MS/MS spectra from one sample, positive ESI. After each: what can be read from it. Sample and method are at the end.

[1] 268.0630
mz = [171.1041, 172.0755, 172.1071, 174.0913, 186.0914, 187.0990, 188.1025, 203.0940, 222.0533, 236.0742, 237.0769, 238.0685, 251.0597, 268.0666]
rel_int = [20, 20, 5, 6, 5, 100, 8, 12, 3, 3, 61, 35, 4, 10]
ion = ["", "C11H10NO+ loss of CH4O3S", "", "C11H12NO+ loss of CH2O3S", "C12H12NO+ loss of H2O3S", "C12H13NO+•", "", "C12H13NO2+•", "", "", "", "", "", "C12H14NO4S+ (precursor)"]
Interpretation: Likely formula C12H13NO4S ([M+H]+, ion C12H14NO4S+). Likely class: Naphthalenes. Observed at 641 s.

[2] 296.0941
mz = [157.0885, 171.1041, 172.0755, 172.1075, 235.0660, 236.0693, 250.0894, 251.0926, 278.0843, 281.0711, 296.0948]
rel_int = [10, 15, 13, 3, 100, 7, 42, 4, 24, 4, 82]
ion = ["C11H11N+•", "", "C11H10NO+ loss of C3H8O3S", "", "C12H13NO2S+•", "", "C13H16NO2S+ loss of CH2O2", "", "C14H16NO3S+ loss of H2O", "", "C14H18NO4S+ (precursor)"]
Interpretation: Likely formula C14H17NO4S ([M+H]+, ion C14H18NO4S+). Observed at 641 s.
Chance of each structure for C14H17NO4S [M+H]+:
  CN(C)c1cccc2c(S(=O)(=O)CC(O)O)cccc12 (in silico) (11%)
  other (89%)

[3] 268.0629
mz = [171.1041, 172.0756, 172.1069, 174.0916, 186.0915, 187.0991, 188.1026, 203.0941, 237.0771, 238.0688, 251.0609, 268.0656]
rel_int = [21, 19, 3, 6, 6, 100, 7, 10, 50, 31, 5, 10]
ion = ["", "C11H10NO+ loss of CH4O3S", "", "C11H12NO+ loss of CH2O3S", "C12H12NO+ loss of H2O3S", "C12H13NO+•", "", "", "", "", "", "C12H14NO4S+ (precursor)"]
Interpretation: Likely formula C12H13NO4S ([M+H]+, ion C12H14NO4S+). Likely class: Naphthalenes. Observed at 641 s.

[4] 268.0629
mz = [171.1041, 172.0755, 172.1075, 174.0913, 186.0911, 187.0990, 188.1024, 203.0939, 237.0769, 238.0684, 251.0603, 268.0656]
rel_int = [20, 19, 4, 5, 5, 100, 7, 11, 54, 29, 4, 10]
ion = ["", "C11H10NO+ loss of CH4O3S", "", "C11H12NO+ loss of CH2O3S", "C12H12NO+ loss of H2O3S", "C12H13NO+•", "", "C12H13NO2+•", "", "", "", "C12H14NO4S+ (precursor)"]
Interpretation: Likely formula C12H13NO4S ([M+H]+, ion C12H14NO4S+). Likely class: Naphthalenes. Observed at 642 s.

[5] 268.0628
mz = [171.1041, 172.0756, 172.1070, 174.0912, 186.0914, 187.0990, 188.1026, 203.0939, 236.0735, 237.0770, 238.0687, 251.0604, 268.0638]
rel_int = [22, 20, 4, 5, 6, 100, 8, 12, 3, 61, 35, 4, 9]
ion = ["", "C11H10NO+ loss of CH4O3S", "", "C11H12NO+ loss of CH2O3S", "C12H12NO+ loss of H2O3S", "C12H13NO+•", "", "C12H13NO2+•", "", "", "", "", "C12H14NO4S+ (precursor)"]
Interpretation: Likely formula C12H13NO4S ([M+H]+, ion C12H14NO4S+). Likely class: Naphthalenes. Observed at 643 s.

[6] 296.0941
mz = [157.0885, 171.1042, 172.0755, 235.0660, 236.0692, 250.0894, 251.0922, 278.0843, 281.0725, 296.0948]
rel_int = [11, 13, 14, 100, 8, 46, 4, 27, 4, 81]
ion = ["C11H11N+•", "", "C11H10NO+ loss of C3H8O3S", "C12H13NO2S+•", "", "C13H16NO2S+ loss of CH2O2", "", "C14H16NO3S+ loss of H2O", "", "C14H18NO4S+ (precursor)"]
Interpretation: Likely formula C14H17NO4S ([M+H]+, ion C14H18NO4S+). Observed at 643 s.
Chance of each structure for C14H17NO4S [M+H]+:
  CN(C)c1cccc2c(S(=O)(=O)CC(O)O)cccc12 (in silico) (11%)
  other (89%)

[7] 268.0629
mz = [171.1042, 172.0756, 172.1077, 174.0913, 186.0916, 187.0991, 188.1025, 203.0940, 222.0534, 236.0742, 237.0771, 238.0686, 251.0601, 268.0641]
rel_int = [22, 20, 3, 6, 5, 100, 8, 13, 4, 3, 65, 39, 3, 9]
ion = ["", "C11H10NO+ loss of CH4O3S", "", "C11H12NO+ loss of CH2O3S", "C12H12NO+ loss of H2O3S", "C12H13NO+•", "", "C12H13NO2+•", "", "", "", "", "", "C12H14NO4S+ (precursor)"]
Interpretation: Likely formula C12H13NO4S ([M+H]+, ion C12H14NO4S+). Likely class: Naphthalenes. Observed at 643 s.

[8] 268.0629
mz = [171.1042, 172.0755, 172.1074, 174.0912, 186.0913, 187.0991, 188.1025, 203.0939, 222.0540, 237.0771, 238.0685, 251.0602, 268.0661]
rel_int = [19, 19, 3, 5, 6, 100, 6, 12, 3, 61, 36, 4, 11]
ion = ["", "C11H10NO+ loss of CH4O3S", "", "C11H12NO+ loss of CH2O3S", "C12H12NO+ loss of H2O3S", "C12H13NO+•", "", "C12H13NO2+•", "", "", "", "", "C12H14NO4S+ (precursor)"]
Interpretation: Likely formula C12H13NO4S ([M+H]+, ion C12H14NO4S+). Likely class: Naphthalenes. Observed at 644 s.

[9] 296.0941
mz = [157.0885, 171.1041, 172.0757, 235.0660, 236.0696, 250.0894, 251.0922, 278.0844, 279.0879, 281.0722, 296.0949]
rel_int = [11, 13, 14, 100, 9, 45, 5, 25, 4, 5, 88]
ion = ["C11H11N+•", "", "C11H10NO+ loss of C3H8O3S", "C12H13NO2S+•", "", "C13H16NO2S+ loss of CH2O2", "", "C14H16NO3S+ loss of H2O", "", "", "C14H18NO4S+ (precursor)"]
Interpretation: Likely formula C14H17NO4S ([M+H]+, ion C14H18NO4S+). Observed at 645 s.
Chance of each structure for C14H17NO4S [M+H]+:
  CN(C)c1cccc2c(S(=O)(=O)CC(O)O)cccc12 (in silico) (11%)
  other (89%)

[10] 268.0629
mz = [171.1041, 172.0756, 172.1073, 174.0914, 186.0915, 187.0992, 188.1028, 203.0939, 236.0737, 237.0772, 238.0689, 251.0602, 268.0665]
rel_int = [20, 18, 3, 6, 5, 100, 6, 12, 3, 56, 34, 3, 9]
ion = ["", "C11H10NO+ loss of CH4O3S", "", "C11H12NO+ loss of CH2O3S", "C12H12NO+ loss of H2O3S", "C12H13NO+•", "", "C12H13NO2+•", "", "", "", "", "C12H14NO4S+ (precursor)"]
Interpretation: Likely formula C12H13NO4S ([M+H]+, ion C12H14NO4S+). Likely class: Naphthalenes. Observed at 645 s.

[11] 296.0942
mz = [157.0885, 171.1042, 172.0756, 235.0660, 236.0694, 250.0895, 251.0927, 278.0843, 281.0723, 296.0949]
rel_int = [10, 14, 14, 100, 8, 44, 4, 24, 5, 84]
ion = ["", "", "C11H10NO+ loss of C3H8O3S", "C12H13NO2S+•", "", "C13H16NO2S+ loss of CH2O2", "", "C14H16NO3S+ loss of H2O", "", "C14H18NO4S+ (precursor)"]
Interpretation: Likely formula C14H17NO4S ([M+H]+, ion C14H18NO4S+). Observed at 645 s.
Chance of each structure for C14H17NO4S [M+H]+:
  CN(C)c1cccc2c(S(=O)(=O)CC(O)O)cccc12 (in silico) (11%)
  other (89%)

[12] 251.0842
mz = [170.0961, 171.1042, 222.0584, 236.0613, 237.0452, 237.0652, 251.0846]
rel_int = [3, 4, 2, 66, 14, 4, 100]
ion = ["", "", "", "C11H12N2O2S+•", "", "", "C12H15N2O2S+ (precursor)"]
Interpretation: Dansylamide, CN(C)c1cccc2c(S(N)(=O)=O)cccc12 or a close isomer (C12H14N2O2S, [M+H]+). Likely class: Naphthalenes. Observed at 646 s.
Chance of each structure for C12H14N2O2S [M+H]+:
  Dansylamide, CN(C)c1cccc2c(S(N)(=O)=O)cccc12 (37%)
  other (63%)

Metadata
Source given for the study: environmental samples
This injection: method: carbonyl derivatization
Title: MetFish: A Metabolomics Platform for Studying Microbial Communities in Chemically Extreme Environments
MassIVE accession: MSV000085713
